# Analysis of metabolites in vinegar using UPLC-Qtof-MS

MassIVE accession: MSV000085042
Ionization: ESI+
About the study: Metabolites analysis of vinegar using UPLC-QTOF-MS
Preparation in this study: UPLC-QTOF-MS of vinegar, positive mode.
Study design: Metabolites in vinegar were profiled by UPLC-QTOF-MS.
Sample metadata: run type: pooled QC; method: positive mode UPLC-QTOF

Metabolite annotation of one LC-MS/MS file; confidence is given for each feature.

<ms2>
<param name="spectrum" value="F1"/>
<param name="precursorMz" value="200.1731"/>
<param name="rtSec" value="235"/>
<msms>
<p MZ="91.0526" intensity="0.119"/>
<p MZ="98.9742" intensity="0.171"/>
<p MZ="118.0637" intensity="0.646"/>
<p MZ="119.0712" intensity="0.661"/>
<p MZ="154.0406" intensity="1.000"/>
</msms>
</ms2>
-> No confident match or formula.

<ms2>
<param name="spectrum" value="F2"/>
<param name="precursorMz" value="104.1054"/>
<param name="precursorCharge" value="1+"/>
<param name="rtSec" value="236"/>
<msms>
<p MZ="44.0491" intensity="0.304" label="C2H6N+ (loss of C3H8O)"/>
<p MZ="45.0346" intensity="0.521" label="C2H5O+ (loss of C3H9N)"/>
<p MZ="58.0645" intensity="0.742" label="C3H8N+ dimethyliminium"/>
<p MZ="59.0722" intensity="0.082"/>
<p MZ="60.0802" intensity="1.000" label="C3H10N+ protonated trimethylamine"/>
<p MZ="104.1062" intensity="0.194" label="C5H14NO+ (precursor)"/>
</msms>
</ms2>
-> Level 2: Choline | C5H14NO | [M]+ | C[N+](C)(C)CCO. Belongs to Organonitrogen compounds.

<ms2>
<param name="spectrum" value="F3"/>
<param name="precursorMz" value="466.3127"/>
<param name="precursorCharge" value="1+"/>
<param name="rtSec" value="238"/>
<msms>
<p MZ="227.1419" intensity="0.044" label="C16H19O+"/>
<p MZ="319.2413" intensity="0.118" label="C24H31+"/>
<p MZ="337.2522" intensity="0.462" label="C24H33O+"/>
<p MZ="412.2844" intensity="1.000" label="C26H38NO3+ (loss of 3 H2O)"/>
<p MZ="430.2965" intensity="0.146" label="C26H40NO4+ (loss of 2 H2O)"/>
</msms>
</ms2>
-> Putatively glycocholic acid (C26H43NO6, [M+H]+): CC(CCC(=O)NCC(=O)O)C1CCC2C3C(O)CC4CC(O)CCC4(C)C3CC(O)C12C

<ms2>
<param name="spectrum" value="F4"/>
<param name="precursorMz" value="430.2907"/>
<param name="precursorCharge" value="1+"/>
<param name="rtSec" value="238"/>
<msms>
<p MZ="76.0379" intensity="0.086" label="C2H6NO2+"/>
<p MZ="107.0885" intensity="0.054"/>
<p MZ="158.0812" intensity="0.197" label="C7H12NO3+"/>
<p MZ="199.1460" intensity="0.088" label="C15H19+"/>
<p MZ="209.1301" intensity="0.128" label="C16H17+"/>
<p MZ="213.1615" intensity="0.183" label="C16H21+"/>
<p MZ="215.1849" intensity="0.061"/>
<p MZ="226.1396" intensity="0.047"/>
<p MZ="227.1336" intensity="0.063"/>
<p MZ="227.1479" intensity="0.055"/>
<p MZ="227.1805" intensity="0.118" label="C17H23+"/>
<p MZ="241.1546" intensity="0.065" label="C17H21O+"/>
<p MZ="295.2010" intensity="0.134" label="C21H27O+"/>
<p MZ="309.2649" intensity="0.055"/>
<p MZ="319.2449" intensity="0.646"/>
<p MZ="337.2553" intensity="0.998"/>
<p MZ="355.2632" intensity="0.079" label="C24H35O2+ (loss of C2H5NO2)"/>
<p MZ="412.2835" intensity="1.000" label="C26H38NO3+ (loss of H2O)"/>
</msms>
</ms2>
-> The ion is C26H40NO4+. Class: Steroids and steroid derivatives. (p = 1.00)

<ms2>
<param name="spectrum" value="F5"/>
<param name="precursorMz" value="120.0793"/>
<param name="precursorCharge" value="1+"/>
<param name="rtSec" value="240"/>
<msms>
<p MZ="53.0376" intensity="0.075" label="C4H5+ (loss of C4H5N)"/>
<p MZ="77.0375" intensity="0.949" label="C6H5+ (loss of C2H5N)"/>
<p MZ="91.0529" intensity="0.465" label="C7H7+ (loss of CH3N)"/>
<p MZ="93.0686" intensity="0.041" label="C7H9+ (loss of HCN)"/>
<p MZ="102.0454" intensity="0.050"/>
<p MZ="103.0530" intensity="1.000" label="C8H7+ (loss of NH3)"/>
<p MZ="120.0774" intensity="0.091"/>
</msms>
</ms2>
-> The ion is C8H10N+. (p = 1.00)

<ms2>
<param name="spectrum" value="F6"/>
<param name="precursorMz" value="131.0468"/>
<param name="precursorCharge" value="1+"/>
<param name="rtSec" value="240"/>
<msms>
<p MZ="43.0536" intensity="0.066"/>
<p MZ="51.0223" intensity="0.125" label="C4H3+ (loss of C5H4O)"/>
<p MZ="53.0372" intensity="0.155"/>
<p MZ="77.0375" intensity="1.000" label="C6H5+ (loss of C3H2O)"/>
<p MZ="91.0528" intensity="0.322"/>
<p MZ="93.0697" intensity="0.072"/>
<p MZ="102.0462" intensity="0.051"/>
<p MZ="103.0530" intensity="0.906" label="C8H7+ (loss of CO)"/>
</msms>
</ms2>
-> The ion is C9H7O+. (p = 1.00)

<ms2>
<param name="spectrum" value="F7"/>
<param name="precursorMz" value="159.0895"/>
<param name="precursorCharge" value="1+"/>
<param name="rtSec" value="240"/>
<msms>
<p MZ="86.0992" intensity="0.052"/>
<p MZ="90.0418" intensity="0.046"/>
<p MZ="91.0521" intensity="0.053" label="C7H7+ (loss of C3H4N2)"/>
<p MZ="95.0617" intensity="0.041" label="C5H7N2+ (loss of C5H4)"/>
<p MZ="98.9733" intensity="0.066"/>
<p MZ="105.0681" intensity="0.111" label="C8H9+ (loss of C2H2N2)"/>
<p MZ="111.0596" intensity="0.044"/>
<p MZ="115.0537" intensity="0.467" label="C9H7+ (loss of CH4N2)"/>
<p MZ="116.0464" intensity="0.139"/>
<p MZ="117.0559" intensity="0.989"/>
<p MZ="118.0687" intensity="0.046"/>
<p MZ="130.0647" intensity="0.880" label="C9H8N+ (loss of CH3N)"/>
<p MZ="131.0710" intensity="0.112"/>
<p MZ="132.0801" intensity="1.000" label="C9H10N+ (loss of HCN)"/>
<p MZ="140.0457" intensity="0.062"/>
<p MZ="141.0660" intensity="0.042"/>
<p MZ="142.0624" intensity="0.298" label="C10H8N+ (loss of NH3)"/>
<p MZ="159.0901" intensity="0.066" label="C10H11N2+ (precursor)"/>
</msms>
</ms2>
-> C10H11N2+; most likely C10H10N2 as [M+H]+. No structure assigned. (p = 0.77).
Chance of each structure for C10H10N2 [M+H]+: 1,2,3,4-tetrahydropyrrolo[2,3-b]indole, c1ccc2c3c([nH]c2c1)NCC3 14%; something else 86%

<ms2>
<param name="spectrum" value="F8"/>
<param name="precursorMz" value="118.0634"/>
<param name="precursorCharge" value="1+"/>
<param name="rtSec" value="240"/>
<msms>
<p MZ="56.0491" intensity="0.043"/>
<p MZ="58.0643" intensity="0.691"/>
<p MZ="59.0726" intensity="0.139"/>
<p MZ="65.0388" intensity="0.146" label="C5H5+ (loss of C3H3N)"/>
<p MZ="91.0526" intensity="1.000" label="C7H7+ (loss of HCN)"/>
<p MZ="118.0648" intensity="0.298" label="C8H8N+ (precursor)"/>
</msms>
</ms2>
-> The ion is C8H8N+. Class: Indoles and derivatives. (p = 1.00)

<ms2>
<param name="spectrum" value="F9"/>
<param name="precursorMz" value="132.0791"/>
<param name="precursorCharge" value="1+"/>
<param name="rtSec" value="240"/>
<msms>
<p MZ="41.0373" intensity="0.181" label="C3H5+ (loss of C6H5N)"/>
<p MZ="43.0535" intensity="0.219" label="C3H7+ (loss of C6H3N)"/>
<p MZ="45.0318" intensity="0.155"/>
<p MZ="55.0551" intensity="0.057" label="C4H7+ (loss of C5H3N)"/>
<p MZ="62.9300" intensity="0.183"/>
<p MZ="77.0367" intensity="0.135" label="C6H5+ (loss of C3H5N)"/>
<p MZ="91.0545" intensity="0.147" label="C7H7+ (loss of C2H3N)"/>
<p MZ="105.0716" intensity="0.184"/>
<p MZ="115.0479" intensity="0.165"/>
<p MZ="115.0541" intensity="0.055" label="C9H7+ (loss of NH3)"/>
<p MZ="117.0564" intensity="1.000"/>
<p MZ="118.0852" intensity="0.223"/>
</msms>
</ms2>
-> The ion is C9H10N+. May be an in-source fragment. (p = 0.97)

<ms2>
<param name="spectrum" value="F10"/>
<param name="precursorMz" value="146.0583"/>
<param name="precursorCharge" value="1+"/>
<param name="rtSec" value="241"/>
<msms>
<p MZ="57.9855" intensity="0.099"/>
<p MZ="58.9942" intensity="0.984"/>
<p MZ="60.0770" intensity="0.062"/>
<p MZ="65.0347" intensity="0.081"/>
<p MZ="69.0693" intensity="0.067"/>
<p MZ="86.9881" intensity="0.196"/>
<p MZ="91.0527" intensity="1.000" label="C7H7+ (loss of C2HNO)"/>
<p MZ="100.0211" intensity="0.321"/>
<p MZ="103.0535" intensity="0.041" label="C8H7+ (loss of HNCO)"/>
<p MZ="117.0564" intensity="0.575"/>
<p MZ="118.0643" intensity="0.501" label="C8H8N+ (loss of CO)"/>
<p MZ="143.0696" intensity="0.072"/>
<p MZ="146.0576" intensity="0.339" label="C9H8NO+ (precursor)"/>
</msms>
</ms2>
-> The ion is C9H8NO+. May be an in-source fragment. (p = 0.95)

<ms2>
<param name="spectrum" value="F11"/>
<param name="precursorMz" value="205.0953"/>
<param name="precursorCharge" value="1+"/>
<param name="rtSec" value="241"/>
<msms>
<p MZ="91.0530" intensity="0.054" label="C7H7+"/>
<p MZ="115.0535" intensity="0.094" label="C9H7+ (loss of C2H6N2O2)"/>
<p MZ="117.0573" intensity="0.049"/>
<p MZ="117.0686" intensity="0.064" label="C9H9+ (loss of C2H4N2O2)"/>
<p MZ="118.0651" intensity="1.000" label="C8H8N+ from *c1c[nH]c2ccccc12"/>
<p MZ="130.0650" intensity="0.095" label="C9H8N+ indolylmethyl (quinolinium)"/>
<p MZ="132.0807" intensity="0.218" label="C9H10N+ from *Cc1c[nH]c2ccccc12"/>
<p MZ="142.0645" intensity="0.144" label="C10H8N+ (loss of CH5NO2)"/>
<p MZ="143.0730" intensity="0.191"/>
<p MZ="144.0811" intensity="0.307" label="C10H10N+ (loss of CH3NO2)"/>
<p MZ="146.0603" intensity="0.973" label="C9H8NO+ (loss of C2H5NO)"/>
<p MZ="159.0912" intensity="0.103" label="C10H11N2+ tryptophan immonium"/>
<p MZ="170.0601" intensity="0.149" label="C11H8NO+ (loss of H2O + NH3)"/>
<p MZ="188.0702" intensity="0.069" label="C11H10NO2+ (loss of NH3)"/>
</msms>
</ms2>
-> [M+H]+, C11H12N2O2, NC(Cc1c[nH]c2ccccc12)C(=O)O, Tryptophan [level 2]

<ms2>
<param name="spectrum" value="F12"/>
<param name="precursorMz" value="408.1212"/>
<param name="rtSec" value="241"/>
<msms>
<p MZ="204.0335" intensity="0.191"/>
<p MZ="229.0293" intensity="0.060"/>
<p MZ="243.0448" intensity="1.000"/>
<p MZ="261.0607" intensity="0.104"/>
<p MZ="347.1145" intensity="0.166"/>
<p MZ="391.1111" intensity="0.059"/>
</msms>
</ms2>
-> Unassigned.

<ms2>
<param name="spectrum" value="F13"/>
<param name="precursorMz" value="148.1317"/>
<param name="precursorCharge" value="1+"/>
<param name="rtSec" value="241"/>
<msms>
<p MZ="45.0330" intensity="1.000" label="C2H5O+"/>
<p MZ="58.0633" intensity="0.085" label="C3H8N+ (loss of C4H10O2)"/>
<p MZ="60.0801" intensity="0.943" label="C3H10N+ (loss of C4H8O2)"/>
<p MZ="89.0392" intensity="0.141"/>
<p MZ="130.1033" intensity="0.043"/>
</msms>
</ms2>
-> C7H18NO2+; most likely C7H18NO2 as [M]+. No structure assigned. Class: Organonitrogen compounds. (p = 0.93).
Chance of each structure for C7H18NO2 [M]+: 2-(2-hydroxyethoxy)ethyl-trimethylazanium, C[N+](C)(C)CCOCCO 14%; 2-(methoxymethoxy)ethyl-trimethylazanium, COCOCC[N+](C)(C)C 10%; something else 76%

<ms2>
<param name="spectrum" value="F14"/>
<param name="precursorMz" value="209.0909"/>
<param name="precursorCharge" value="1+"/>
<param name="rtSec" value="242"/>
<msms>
<p MZ="74.0224" intensity="0.177" label="C2H4NO2+"/>
<p MZ="77.0381" intensity="0.042" label="C6H5+ phenyl"/>
<p MZ="91.0530" intensity="0.122" label="C7H7+"/>
<p MZ="92.0470" intensity="0.052"/>
<p MZ="94.0639" intensity="0.471" label="C6H8N+ from *c1ccccc1N"/>
<p MZ="99.0060" intensity="0.075" label="C4H3O3+"/>
<p MZ="104.0490" intensity="0.084" label="C7H6N+"/>
<p MZ="118.0641" intensity="0.538" label="C8H8N+ (loss of C2H5NO3)"/>
<p MZ="120.0434" intensity="0.487" label="C7H6NO+ from *C(=O)c1ccccc1N"/>
<p MZ="128.0485" intensity="0.050" label="C9H6N+ (loss of CH7NO3)"/>
<p MZ="132.0442" intensity="0.259" label="C8H6NO+ (loss of C2H7NO2)"/>
<p MZ="136.0736" intensity="0.187" label="C8H10NO+ from *CC(=O)c1ccccc1N"/>
<p MZ="146.0591" intensity="1.000" label="C9H8NO+ (loss of CH5NO2)"/>
<p MZ="150.0551" intensity="0.052" label="C8H8NO2+ (loss of C2H5NO)"/>
<p MZ="174.0538" intensity="0.192" label="C10H8NO2+ (loss of H2O + NH3)"/>
</msms>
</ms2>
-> Putatively Kynurenine (C10H12N2O3, [M+H]+): NC(CC(=O)c1ccccc1N)C(=O)O. Compound class: Organic oxygen compounds / Organooxygen compounds.

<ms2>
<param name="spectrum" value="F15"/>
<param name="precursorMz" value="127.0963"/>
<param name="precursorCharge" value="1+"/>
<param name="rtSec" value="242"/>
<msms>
<p MZ="41.0382" intensity="0.148" label="C3H5+ (loss of C2H6N4)"/>
<p MZ="43.0280" intensity="0.836"/>
<p MZ="44.0474" intensity="0.074" label="C2H6N+ (loss of C3H5N3)"/>
<p MZ="59.0451" intensity="0.057"/>
<p MZ="66.0302" intensity="0.048"/>
<p MZ="68.0480" intensity="0.980" label="C4H6N+ (loss of CH5N3)"/>
<p MZ="81.0452" intensity="0.081" label="C4H5N2+ (loss of CH6N2)"/>
<p MZ="85.0755" intensity="1.000" label="C4H9N2+ (loss of CH2N2)"/>
<p MZ="110.0690" intensity="0.094" label="C5H8N3+ (loss of NH3)"/>
</msms>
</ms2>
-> C5H11N4+; most likely C5H10N4 as [M+H]+. No structure assigned. Class: Organonitrogen compounds. (p = 0.98).
Chance of each structure for C5H10N4 [M+H]+: 2-(3-cyanopropyl)guanidine, N#CCCCN=C(N)N 31%; CC1CC=NN1C(=N)N (in silico) 3%; something else 66%

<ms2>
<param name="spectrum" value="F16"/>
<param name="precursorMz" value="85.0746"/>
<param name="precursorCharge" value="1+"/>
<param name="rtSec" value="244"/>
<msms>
<p MZ="41.0372" intensity="0.243" label="C3H5+ (loss of CH4N2)"/>
<p MZ="42.0322" intensity="0.123" label="C2H4N+ (loss of C2H5N)"/>
<p MZ="43.0280" intensity="0.138"/>
<p MZ="44.0494" intensity="0.133" label="C2H6N+ (loss of C2H3N)"/>
<p MZ="56.0499" intensity="0.090" label="C3H6N+ (loss of CH3N)"/>
<p MZ="68.0481" intensity="0.537" label="C4H6N+ (loss of NH3)"/>
<p MZ="70.0649" intensity="0.050"/>
<p MZ="85.0750" intensity="1.000" label="C4H9N2+ (precursor)"/>
</msms>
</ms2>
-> The ion is C4H9N2+. (p = 1.00) Possibly an in-source product of F15.

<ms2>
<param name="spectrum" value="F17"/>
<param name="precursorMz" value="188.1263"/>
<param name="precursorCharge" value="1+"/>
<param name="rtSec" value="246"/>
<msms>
<p MZ="70.0630" intensity="0.091" label="C4H8N+"/>
<p MZ="84.0794" intensity="0.633" label="C5H10N+"/>
<p MZ="86.0962" intensity="0.111" label="C5H12N+"/>
<p MZ="91.0533" intensity="0.090" label="C7H7+ (loss of C2H11NO3)"/>
<p MZ="115.0550" intensity="0.080"/>
<p MZ="117.0683" intensity="0.059" label="C9H9+ (loss of H9NO3)"/>
<p MZ="118.0634" intensity="0.871" label="C8H8N+ (loss of CH10O3)"/>
<p MZ="124.1113" intensity="0.885" label="C8H14N+ (loss of CH2O2 + H2O)"/>
<p MZ="128.0721" intensity="0.135"/>
<p MZ="132.1012" intensity="0.057" label="C6H14NO2+ (loss of C3H4O)"/>
<p MZ="142.0615" intensity="0.166"/>
<p MZ="142.1224" intensity="1.000" label="C8H16NO+ (loss of CH2O2)"/>
<p MZ="143.0729" intensity="0.196"/>
<p MZ="144.0785" intensity="0.072"/>
<p MZ="146.0615" intensity="0.192"/>
<p MZ="170.0571" intensity="0.084"/>
<p MZ="170.1174" intensity="0.201" label="C9H16NO2+ (loss of H2O)"/>
<p MZ="188.1293" intensity="0.082"/>
</msms>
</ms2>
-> C9H18NO3+; most likely C9H17NO3 as [M+H]+. No structure assigned. Class: Carboxylic acids and derivatives. (p = 0.82).
Chance of each structure for C9H17NO3 [M+H]+: 1-(2-hydroxypropyl)piperidine-2-carboxylic acid, CC(O)CN1CCCCC1C(=O)O 16%; 1-(2-hydroxybutyl)pyrrolidine-2-carboxylic acid, CCC(O)CN1CCCC1C(=O)O 5%; something else 79%

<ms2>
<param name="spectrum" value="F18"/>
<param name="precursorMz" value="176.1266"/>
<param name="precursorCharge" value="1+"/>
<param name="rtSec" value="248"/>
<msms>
<p MZ="70.0644" intensity="1.000" label="C4H8N+"/>
<p MZ="88.0744" intensity="0.044" label="C4H10NO+ (loss of C4H8O2)"/>
<p MZ="100.0745" intensity="0.103" label="C5H10NO+ (loss of C3H8O2)"/>
<p MZ="114.0894" intensity="0.181" label="C6H12NO+ (loss of C2H6O2)"/>
<p MZ="118.0845" intensity="0.771" label="C5H12NO2+ (loss of C3H6O)"/>
<p MZ="132.0999" intensity="0.235" label="C6H14NO2+ (loss of C2H4O)"/>
<p MZ="176.1263" intensity="0.272" label="C8H18NO3+ (precursor)"/>
</msms>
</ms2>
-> The ion is C8H18NO3+. (p = 0.99).
Chance of each structure for C8H18NO3 [M]+: 2-[4-(2-hydroxyethyl)morpholin-4-ium-4-yl]ethanol, OCC[N+]1(CCO)CCOCC1 9%; C=C[N+](CCO)(CCO)CCO (in silico) 4%; something else 87%

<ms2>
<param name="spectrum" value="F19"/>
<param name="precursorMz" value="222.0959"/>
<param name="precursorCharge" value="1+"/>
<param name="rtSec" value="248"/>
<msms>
<p MZ="60.0433" intensity="0.109" label="C2H6NO+"/>
<p MZ="69.0323" intensity="0.099" label="C4H5O+"/>
<p MZ="80.0488" intensity="0.063" label="C5H6N+"/>
<p MZ="81.0327" intensity="0.083" label="C5H5O+"/>
<p MZ="83.0103" intensity="0.059" label="C4H3O2+"/>
<p MZ="84.0433" intensity="0.371" label="C4H6NO+"/>
<p MZ="87.0428" intensity="0.187" label="C4H7O2+"/>
<p MZ="96.0436" intensity="0.449" label="C5H6NO+"/>
<p MZ="97.0285" intensity="0.155" label="C5H5O2+"/>
<p MZ="98.0592" intensity="0.258" label="C5H8NO+"/>
<p MZ="98.9729" intensity="0.256"/>
<p MZ="108.0401" intensity="0.079"/>
<p MZ="109.0281" intensity="0.107" label="C6H5O2+"/>
<p MZ="114.0553" intensity="0.093" label="C5H8NO2+"/>
<p MZ="126.0555" intensity="0.444" label="C6H8NO2+ (loss of C2H8O4)"/>
<p MZ="133.0679" intensity="0.088"/>
<p MZ="138.0541" intensity="1.000" label="C7H8NO2+ (loss of CH8O4)"/>
<p MZ="144.0653" intensity="0.428" label="C6H10NO3+ (loss of C2H6O3)"/>
</msms>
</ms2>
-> C8H16NO6+; most likely C8H15NO6 as [M+H]+. No structure assigned. Class: Organooxygen compounds. (p = 0.97).
Chance of each structure for C8H15NO6 [M+H]+: N-acetylglucosamine, CC(=O)NC1C(O)OC(CO)C(O)C1O 37%; N-Acetyl-D-Mannosamine, CC(=O)NC(C=O)C(O)C(O)C(O)CO 11%; CC(=O)NC(C(=O)C(O)CO)C(O)CO 4%; something else 48%

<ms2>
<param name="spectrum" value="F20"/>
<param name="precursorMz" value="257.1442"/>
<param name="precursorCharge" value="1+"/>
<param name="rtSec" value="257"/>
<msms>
<p MZ="96.0774" intensity="0.156" label="C4H11NNa+"/>
<p MZ="104.1057" intensity="1.000" label="C5H14NO+"/>
<p MZ="118.0844" intensity="0.060" label="C5H12NO2+"/>
<p MZ="140.0667" intensity="0.977" label="C5H11NNaO2+"/>
<p MZ="144.1022" intensity="0.069" label="C7H14NO2+"/>
</msms>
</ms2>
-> The ion is C10H22N2NaO4+. Class: Carboxylic acids and derivatives. (p = 0.93)
